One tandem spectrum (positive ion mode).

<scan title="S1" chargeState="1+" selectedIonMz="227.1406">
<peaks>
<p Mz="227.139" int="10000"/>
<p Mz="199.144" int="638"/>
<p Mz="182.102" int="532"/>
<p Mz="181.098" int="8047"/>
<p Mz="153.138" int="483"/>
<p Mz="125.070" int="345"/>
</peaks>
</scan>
Ion C11H19N2O3+, likely [M+H]+ of C11H18N2O3; structure open. RT 518 s.
Assigned peaks: m/z 227.139 C11H19N2O3+ (precursor) | m/z 199.144 C10H19N2O2+ | m/z 181.098 C9H13N2O2+ | m/z 153.138 C9H17N2+ | m/z 125.070 C6H9N2O+

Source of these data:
Species named by the depositors: Environmental
Acquired on: Agilent 6545 LC/Q-TOF
Study design: Ex vivo communities derived from human microbiome samples were incubated with a range of drugs to study microbial drug metabolism. Runs cover drug incubations in several donor communities and in GAM medium with each drug.
Medium: GAM medium
Data set: Drug metabolism by the human gut microbiome
